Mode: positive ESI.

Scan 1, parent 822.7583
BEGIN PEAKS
95.0860 ... 14 [C7H11+]
109.1018 ... 9 [C8H13+]
121.1019 ... 7 [C9H13+]
123.1175 ... 8 [C9H15+]
135.1176 ... 7 [C10H15+]
219.2120 ... 7 [C16H27+]
237.2226 ... 8 [C16H29O+]
239.2383 ... 13 [C16H31O+]
313.2755 ... 16 [C19H37O3+]
521.4589 ... 7 [C33H61O4+]
523.4750 ... 19 [C33H63O4+]
549.4909 ... 100 [C35H65O4+]
551.5065 ... 60 [C35H67O4+]
577.5220 ... 20 [C37H69O4+]
END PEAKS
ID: [M+NH4]+ of TG 48:1, C51H96O6 (rule-based lipid annotation). Eluted at 27.9 min.

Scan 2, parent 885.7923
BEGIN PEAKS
95.0879 ... 2
239.2382 ... 2 [C16H31O+]
267.2695 ... 2 [C18H35O+]
551.5065 ... 2 [C35H67O4+]
573.4883 ... 2 [C35H66NaO4+]
579.5377 ... 24 [C37H71O4+]
580.5410 ... 6
601.5198 ... 21 [C37H70NaO4+]
602.5230 ... 5
607.5690 ... 11 [C39H75O4+]
608.5723 ... 3
629.5511 ... 9 [C39H74NaO4+]
630.5547 ... 2
885.7928 ... 100 [C55H106NaO6+ (precursor)]
END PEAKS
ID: C55H106NaO6+; most likely C55H106O6 as [M+Na]+. No structure assigned. Class: Glycerolipids. (p = 0.99). Eluted at 29.2 min.

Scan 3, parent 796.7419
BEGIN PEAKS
95.0860 ... 11 [C7H11+]
97.1017 ... 4 [C7H13+]
109.1018 ... 8 [C8H13+]
111.1174 ... 2
123.1175 ... 5 [C9H15+]
137.1333 ... 3
211.2068 ... 7 [C14H27O+]
221.2278 ... 2
239.2384 ... 13 [C16H31O+]
313.2751 ... 2
495.4435 ... 6 [C31H59O4+]
523.4750 ... 100 [C33H63O4+]
551.5065 ... 54 [C35H67O4+]
579.5378 ... 3
END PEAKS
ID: Lipid: TG 46:0 (C49H94O6, [M+NH4]+). Eluted at 27.8 min.

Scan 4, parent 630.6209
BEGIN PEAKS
250.2543 ... 12 [C17H32N+]
252.2700 ... 2
262.2058 ... 1
262.2543 ... 100 [C18H32N+]
262.2947 ... 1
264.2699 ... 14 [C18H34N+]
280.2649 ... 21 [C18H34NO+]
282.2805 ... 3
368.3906 ... 2
612.6115 ... 2
630.6268 ... 2 [C42H80NO2+ (precursor)]
END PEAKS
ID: Composition C42H80NO2+; not identified further. Class: Fatty Acyls. (p = 1.00). Eluted at 24.7 min.

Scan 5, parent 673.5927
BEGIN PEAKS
95.0860 ... 5 [C7H11+]
109.1017 ... 5 [C8H13+]
123.1175 ... 4
135.1175 ... 7 [C10H15+]
147.1176 ... 12 [C11H15+]
149.1332 ... 6 [C11H17+]
161.1334 ... 12 [C12H17+]
175.1489 ... 6 [C13H19+]
215.1803 ... 4 [C16H23+]
243.2117 ... 4
257.2280 ... 4
305.2467 ... 100 [C18H34NaO2+]
369.3533 ... 34 [C27H45+]
673.5918 ... 60 [C45H78NaO2+ (precursor)]
END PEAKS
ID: C45H78NaO2+; most likely C45H78O2 as [M+Na]+. No structure assigned. (p = 0.97). Eluted at 29.1 min.

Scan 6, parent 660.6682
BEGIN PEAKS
252.3193 ... 3
264.2700 ... 91 [C18H34N+]
265.0356 ... 1
282.2734 ... 7
292.2704 ... 15
310.3169 ... 1
396.4493 ... 7
629.7377 ... 1
630.7007 ... 16
642.6548 ... 100
643.5265 ... 1
660.6707 ... 5 [C44H86NO2+ (precursor)]
END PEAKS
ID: Cer 18:1;O2/26:0, C44H87NO3, [M+H-H2O]+; ceramide by its class-specific fragments. Eluted at 26.2 min.

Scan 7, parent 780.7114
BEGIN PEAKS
95.0861 ... 50 [C7H11+]
97.1016 ... 24 [C7H13+]
109.1017 ... 35 [C8H13+]
121.1018 ... 17 [C9H13+]
123.1175 ... 24 [C9H15+]
481.4269 ... 59 [C30H57O4+]
495.4428 ... 77 [C31H59O4+]
507.4433 ... 86 [C32H59O4+]
509.4589 ... 52 [C32H61O4+]
521.4578 ... 59 [C33H61O4+]
535.4743 ... 100 [C34H63O4+]
549.4917 ... 19 [C35H65O4+]
563.5059 ... 63 [C36H67O4+]
577.5228 ... 24 [C37H69O4+]
END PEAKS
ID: Lipid: TG 45:1 (C48H90O6, [M+NH4]+). Sum composition; the individual chains are not resolved. Eluted at 27.0 min.

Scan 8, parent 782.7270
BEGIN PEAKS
95.0860 ... 20 [C7H11+]
97.1016 ... 7 [C7H13+]
109.1017 ... 13 [C8H13+]
123.1174 ... 10 [C9H15+]
146.9827 ... 8
211.2066 ... 12 [C14H27O+]
225.2223 ... 11 [C15H29O+]
239.2383 ... 14 [C16H31O+]
495.4432 ... 19 [C31H59O4+]
509.4589 ... 100 [C32H61O4+]
523.4747 ... 71 [C33H63O4+]
537.4905 ... 81 [C34H65O4+]
551.5059 ... 14 [C35H67O4+]
565.5203 ... 13 [C36H69O4+]
END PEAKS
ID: Level 3: TG 45:0 | C48H92O6 | [M+NH4]+. Eluted at 27.6 min.

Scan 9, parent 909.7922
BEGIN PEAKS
101.0886 ... 5
265.2540 ... 2 [C18H33O+]
577.5223 ... 5 [C37H69O4+]
599.5045 ... 5 [C37H68NaO4+]
603.5379 ... 6 [C39H71O4+]
605.5536 ... 14 [C39H73O4+]
606.5567 ... 4
625.5197 ... 7 [C39H70NaO4+]
626.5236 ... 2
627.5356 ... 14 [C39H72NaO4+]
628.5390 ... 3
631.5690 ... 4 [C41H75O4+]
653.5515 ... 4 [C41H74NaO4+]
909.7932 ... 100 [C57H106NaO6+ (precursor)]
END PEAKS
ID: C57H106NaO6+; most likely C57H106O6 as [M+Na]+. No structure assigned. (p = 0.95). Eluted at 28.6 min.

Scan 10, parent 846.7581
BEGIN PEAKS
95.0859 ... 21 [C7H11+]
109.1017 ... 15 [C8H13+]
121.1018 ... 11 [C9H13+]
123.1174 ... 9 [C9H15+]
135.1176 ... 11 [C10H15+]
239.2382 ... 13 [C16H31O+]
265.2538 ... 12 [C18H33O+]
313.2752 ... 16 [C19H37O3+]
523.4747 ... 12 [C33H63O4+]
547.4748 ... 38 [C35H63O4+]
551.5073 ... 8 [C35H67O4+]
573.4904 ... 45 [C37H65O4+]
575.5055 ... 9 [C37H67O4+]
577.5217 ... 100 [C37H69O4+]
END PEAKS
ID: Lipid: TG 50:3 (C53H96O6, [M+NH4]+). Sum composition; the individual chains are not resolved. Eluted at 27.6 min.

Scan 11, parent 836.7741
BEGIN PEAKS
95.0861 ... 30 [C7H11+]
97.1018 ... 13 [C7H13+]
109.1018 ... 22 [C8H13+]
111.1174 ... 8 [C8H15+]
123.1176 ... 13 [C9H15+]
239.2385 ... 12 [C16H31O+]
265.2543 ... 13 [C18H33O+]
537.4911 ... 100 [C34H65O4+]
549.4911 ... 61 [C35H65O4+]
563.5068 ... 96 [C36H67O4+]
565.5223 ... 34 [C36H69O4+]
577.5225 ... 61 [C37H69O4+]
591.5381 ... 32 [C38H71O4+]
836.7642 ... 10
END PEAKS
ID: triacylglycerol; TG 49:1; C52H98O6; [M+NH4]+. Eluted at 27.9 min.

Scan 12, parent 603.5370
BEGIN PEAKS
93.0703 ... 7 [C7H9+]
95.0860 ... 48 [C7H11+]
97.1016 ... 29 [C7H13+]
107.0860 ... 8 [C8H11+]
109.1017 ... 31 [C8H13+]
111.1173 ... 15 [C8H15+]
121.1017 ... 27 [C9H13+]
123.1174 ... 12 [C9H15+]
135.1175 ... 26 [C10H15+]
149.1333 ... 15 [C11H17+]
163.1489 ... 6 [C12H19+]
247.2432 ... 16 [C18H31+]
265.2539 ... 41 [C18H33O+]
603.5375 ... 100 [C39H71O4+ (precursor)]
END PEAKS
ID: Composition C39H71O4+; not identified further. Class: Glycerolipids. (p = 1.00). Eluted at 25.9 min.

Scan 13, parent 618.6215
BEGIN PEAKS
95.0861 ... 1
121.1020 ... 1
238.2545 ... 6 [C16H32N+]
250.2546 ... 46 [C17H32N+]
252.2702 ... 13 [C17H34N+]
264.2213 ... 1
264.2703 ... 100 [C18H34N+]
264.3122 ... 2
268.2651 ... 9 [C17H34NO+]
278.2861 ... 2
282.2809 ... 21 [C18H36NO+]
354.3755 ... 2
600.6115 ... 2
618.6279 ... 1 [C41H80NO2+ (precursor)]
END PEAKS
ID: ceramide; Cer 41:1;O2; C41H81NO3; [M+H-H2O]+. Eluted at 25.1 min.

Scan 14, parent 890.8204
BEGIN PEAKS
95.0860 ... 17 [C7H11+]
97.1017 ... 9 [C7H13+]
109.1018 ... 11 [C8H13+]
111.1175 ... 5 [C8H15+]
121.1019 ... 6 [C9H13+]
123.1175 ... 7 [C9H15+]
135.1177 ... 6 [C10H15+]
265.2542 ... 18 [C18H33O+]
563.5052 ... 7 [C36H67O4+]
577.5223 ... 27 [C37H69O4+]
589.5219 ... 4 [C38H69O4+]
591.5380 ... 100 [C38H71O4+]
603.5380 ... 35 [C39H71O4+]
617.5538 ... 25 [C40H73O4+]
END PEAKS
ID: [M+NH4]+ of TG 53:2, C56H104O6 (rule-based lipid annotation). Sum composition; the individual chains are not resolved. Eluted at 28.4 min.

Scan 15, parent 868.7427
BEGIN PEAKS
91.0545 ... 11 [C7H7+]
95.0860 ... 25 [C7H11+]
109.1018 ... 17 [C8H13+]
119.0861 ... 9 [C9H11+]
123.1174 ... 11 [C9H15+]
131.0861 ... 11 [C10H11+]
133.1020 ... 7 [C10H13+]
211.2068 ... 16 [C14H27O+]
239.2384 ... 10 [C16H31O+]
285.2436 ... 9 [C17H33O3+]
311.2386 ... 7 [C22H31O+]
523.4745 ... 100 [C33H63O4+]
595.4747 ... 29 [C39H63O4+]
623.5063 ... 28 [C41H67O4+]
END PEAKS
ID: Level 3: TG 52:6 | C55H94O6 | [M+NH4]+. Eluted at 27.0 min.

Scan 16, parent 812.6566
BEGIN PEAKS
95.0859 ... 5 [C7H11+]
97.1016 ... 4
109.1017 ... 4
121.1017 ... 3
135.1174 ... 3
184.0744 ... 5 [C5H15NO4P+]
207.9992 ... 6
265.2533 ... 3
339.2909 ... 100 [C21H39O3+]
376.3953 ... 10 [C26H50N+]
395.3533 ... 3
421.3694 ... 19 [C27H49O3+]
423.3853 ... 7 [C27H51O3+]
474.3729 ... 18 [C26H53NO4P+]
END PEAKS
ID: C47H91NO7P+; most likely C47H90NO7P as [M+H]+. No structure assigned. (p = 0.99). Eluted at 24.9 min.

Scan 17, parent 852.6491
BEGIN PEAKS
95.0861 ... 3
120.9668 ... 53
145.9987 ... 4 [C2H6NNaO3P+]
164.0093 ... 100 [C2H8NNaO4P+]
265.2539 ... 3
278.9416 ... 3
441.2402 ... 8 [C21H39NaO6P+]
527.3489 ... 4
545.3600 ... 3
689.6483 ... 81 [C45H85O4+]
711.6299 ... 82 [C45H84NaO4+]
729.6433 ... 4
793.6115 ... 4
809.6077 ... 21 [C45H87NaO8P+ loss of C2H5N]
END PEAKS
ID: C47H92NNaO8P+; most likely C47H92NO8P as [M+Na]+. No structure assigned. Class: Glycerophospholipids. (p = 0.93). Eluted at 25.3 min.

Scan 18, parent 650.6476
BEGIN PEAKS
252.2694 ... 13 [C17H34N+]
261.0827 ... 3
264.2696 ... 100 [C18H34N+]
282.2799 ... 19 [C18H36NO+]
338.3430 ... 6 [C22H44NO+]
347.3481 ... 2
386.2033 ... 2
497.4053 ... 2
546.6865 ... 3
552.6142 ... 3
571.9847 ... 3
626.7542 ... 3
643.3443 ... 2
650.6556 ... 5 [C42H84NO3+ (precursor)]
END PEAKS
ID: [M+H]+ of Cer 18:1;O2/24:0, C42H83NO3 (rule-based lipid annotation). Eluted at 25.4 min.

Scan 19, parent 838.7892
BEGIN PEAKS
95.0861 ... 15 [C7H11+]
97.1018 ... 7 [C7H13+]
109.1018 ... 12 [C8H13+]
111.1175 ... 4
123.1176 ... 7 [C9H15+]
137.1333 ... 4 [C10H17+]
239.2386 ... 12 [C16H31O+]
313.2757 ... 3
523.4758 ... 2
537.4911 ... 21 [C34H65O4+]
551.5069 ... 51 [C35H67O4+]
565.5226 ... 100 [C36H69O4+]
579.5383 ... 13 [C37H71O4+]
593.5540 ... 7 [C38H73O4+]
END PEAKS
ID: Level 3: TG 49:0 | C52H100O6 | [M+NH4]+. Only the total of carbons and double bonds is known. Eluted at 28.4 min.

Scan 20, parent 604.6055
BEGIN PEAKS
236.2386 ... 6 [C16H30N+]
252.2700 ... 12 [C17H34N+]
254.2490 ... 1
264.2267 ... 1
264.2700 ... 100 [C18H34N+]
282.2806 ... 21 [C18H36NO+]
340.3590 ... 2
586.5953 ... 2
604.6075 ... 2 [C40H78NO2+ (precursor)]
END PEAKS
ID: [M+H-H2O]+ of Cer 18:1;O2/22:0, C40H79NO3 (rule-based lipid annotation). Double-bond positions are not determined. Eluted at 24.7 min.

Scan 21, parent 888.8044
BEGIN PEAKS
95.0859 ... 14 [C7H11+]
97.1016 ... 8 [C7H13+]
109.1016 ... 9 [C8H13+]
121.1017 ... 9 [C9H13+]
135.1175 ... 10 [C10H15+]
149.1332 ... 6 [C11H17+]
247.2432 ... 6 [C18H31+]
251.2382 ... 7 [C17H31O+]
265.2538 ... 17 [C18H33O+]
339.2910 ... 5 [C21H39O3+]
575.5060 ... 8 [C37H67O4+]
589.5220 ... 100 [C38H69O4+]
603.5375 ... 48 [C39H71O4+]
617.5528 ... 8 [C40H73O4+]
END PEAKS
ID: triacylglycerol; TG 53:3; C56H102O6; [M+NH4]+. Sum composition; the individual chains are not resolved. Eluted at 28.0 min.

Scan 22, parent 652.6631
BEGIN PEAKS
95.0860 ... 3 [C7H11+]
97.1015 ... 2 [C7H13+]
109.1018 ... 2 [C8H13+]
123.1175 ... 1 [C9H15+]
254.2852 ... 2 [C17H36N+]
266.2855 ... 22 [C18H36N+]
284.2961 ... 44 [C18H38NO+]
302.3068 ... 10 [C18H40NO2+]
338.3420 ... 2
340.3595 ... 2
368.3903 ... 20 [C24H50NO+]
616.6424 ... 6 [C42H82NO+ loss of 2 H2O]
634.6526 ... 100 [C42H84NO2+ loss of H2O]
END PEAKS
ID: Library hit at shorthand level: Cer 42:0;O2 | C42H85NO3 | [M+H]+. Compound class: ceramide. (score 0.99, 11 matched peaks). Eluted at 25.8 min.

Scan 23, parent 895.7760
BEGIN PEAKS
265.2543 ... 1 [C18H33O+]
577.5223 ... 4 [C37H69O4+]
589.5225 ... 2 [C38H69O4+]
591.5381 ... 10 [C38H71O4+]
599.5041 ... 4 [C37H68NaO4+]
603.5387 ... 3 [C39H71O4+]
605.5530 ... 3
611.5043 ... 3 [C38H68NaO4+]
613.5201 ... 10 [C38H70NaO4+]
617.5541 ... 3 [C40H73O4+]
625.5202 ... 3 [C39H70NaO4+]
627.5363 ... 2
639.5363 ... 4 [C40H72NaO4+]
895.7775 ... 100 [C56H104NaO6+ (precursor)]
END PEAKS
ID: C56H104NaO6+; most likely C56H104O6 as [M+Na]+. No structure assigned. (p = 0.98). Eluted at 28.5 min.

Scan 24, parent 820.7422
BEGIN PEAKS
95.0860 ... 19 [C7H11+]
97.1017 ... 11 [C7H13+]
109.1018 ... 14 [C8H13+]
121.1018 ... 11 [C9H13+]
123.1175 ... 9 [C9H15+]
135.1176 ... 11 [C10H15+]
211.2067 ... 9 [C14H27O+]
237.2227 ... 17 [C16H29O+]
265.2542 ... 14 [C18H33O+]
521.4594 ... 93 [C33H61O4+]
547.4752 ... 30 [C35H63O4+]
549.4908 ... 100 [C35H65O4+]
575.5065 ... 52 [C37H67O4+]
603.5380 ... 14 [C39H71O4+]
END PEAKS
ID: [M+NH4]+ of TG 48:2, C51H94O6 (rule-based lipid annotation). Eluted at 27.3 min.

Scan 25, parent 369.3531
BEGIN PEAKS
95.0861 ... 5 [C7H11+]
109.1018 ... 6 [C8H13+]
135.1176 ... 10 [C10H15+]
147.1178 ... 10 [C11H15+]
149.1334 ... 6 [C11H17+]
161.1334 ... 11 [C12H17+]
175.1492 ... 5 [C13H19+]
203.1807 ... 4 [C15H23+]
215.1803 ... 5 [C16H23+]
243.2128 ... 5 [C18H27+]
257.2277 ... 5 [C19H29+]
259.2436 ... 5 [C19H31+]
287.2747 ... 4 [C21H35+ loss of C6H10]
369.3536 ... 100 [C27H45+ (precursor)]
END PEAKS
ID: Composition C27H45+; not identified further. Class: Steroids and steroid derivatives. (p = 1.00). Eluted at 30.2 min.

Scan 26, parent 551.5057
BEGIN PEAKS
95.0860 ... 63 [C7H11+]
97.1017 ... 23 [C7H13+]
109.1018 ... 42 [C8H13+]
111.1174 ... 8 [C8H15+]
123.1175 ... 25 [C9H15+]
125.1331 ... 4 [C9H17+]
137.1333 ... 12 [C10H17+]
151.1490 ... 4 [C11H19+]
165.1648 ... 3 [C12H21+]
211.2068 ... 3 [C14H27O+]
221.2276 ... 6 [C16H29+]
239.2384 ... 34 [C16H31O+]
240.2419 ... 2
551.5063 ... 100 [C35H67O4+ (precursor)]
END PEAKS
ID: Composition C35H67O4+; not identified further. Class: Glycerolipids. (p = 1.00). Eluted at 28.3 min.

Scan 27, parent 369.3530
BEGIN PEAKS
95.0860 ... 7 [C7H11+]
109.1018 ... 9 [C8H13+]
135.1176 ... 12 [C10H15+]
147.1177 ... 15 [C11H15+]
149.1334 ... 8 [C11H17+]
161.1335 ... 17 [C12H17+]
175.1491 ... 8 [C13H19+]
189.1650 ... 6 [C14H21+]
203.1806 ... 5 [C15H23+]
215.1806 ... 7 [C16H23+]
243.2121 ... 7 [C18H27+]
257.2279 ... 6 [C19H29+]
259.2435 ... 7 [C19H31+]
369.3535 ... 100 [C27H45+ (precursor)]
END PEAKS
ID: Composition C27H45+; not identified further. Class: Steroids and steroid derivatives. (p = 1.00). Eluted at 28.5 min.

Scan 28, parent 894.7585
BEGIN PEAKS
95.0860 ... 30 [C7H11+]
97.1016 ... 13 [C7H13+]
109.1017 ... 18 [C8H13+]
121.1018 ... 16 [C9H13+]
135.1176 ... 14 [C10H15+]
341.3542 ... 17
342.3577 ... 21
549.4908 ... 100 [C35H65O4+]
595.4758 ... 14 [C39H63O4+]
606.6043 ... 13
607.6081 ... 16 [C43H77N+•]
621.4899 ... 13 [C41H65O4+]
623.5072 ... 13 [C41H67O4+]
649.5222 ... 14 [C43H69O4+]
END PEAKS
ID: triacylglycerol; TG 54:7; C57H96O6; [M+NH4]+. Sum composition; the individual chains are not resolved. Eluted at 27.0 min.

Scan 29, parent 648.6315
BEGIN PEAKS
95.0866 ... 10 [C7H11+]
97.1022 ... 4 [C7H13+]
109.1016 ... 4 [C8H13+]
227.9037 ... 4
245.2035 ... 4
250.2553 ... 14
256.1459 ... 5
262.2544 ... 100 [C18H32N+]
264.2695 ... 19 [C18H34N+]
280.2665 ... 25
447.0422 ... 5
560.2751 ... 4
630.5175 ... 4
648.6296 ... 23 [C42H82NO3+ (precursor)]
END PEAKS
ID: C42H82NO3+; most likely C42H81NO3 as [M+H]+. No structure assigned. (p = 0.95). Eluted at 24.8 min.

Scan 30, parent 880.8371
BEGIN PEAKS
95.0860 ... 11 [C7H11+]
97.1016 ... 5 [C7H13+]
109.1017 ... 9 [C8H13+]
111.1173 ... 3
123.1174 ... 6 [C9H15+]
137.1333 ... 4
239.2382 ... 8 [C16H31O+]
267.2696 ... 7 [C18H35O+]
341.3061 ... 2
551.5062 ... 10 [C35H67O4+]
579.4238 ... 1
579.5377 ... 100 [C37H71O4+]
607.5691 ... 54 [C39H75O4+]
635.6024 ... 2
END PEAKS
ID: Lipid: TG 52:0 (C55H106O6, [M+NH4]+). Sum composition; the individual chains are not resolved. Eluted at 29.2 min.

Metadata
Organism or sample type: Homo sapiens
Acquired on: LTQ Orbitrap Velos
Time: 48 h
Material: cells
Treatment: viral protein NSP7 plasmid
Strain: HEK293T
Project: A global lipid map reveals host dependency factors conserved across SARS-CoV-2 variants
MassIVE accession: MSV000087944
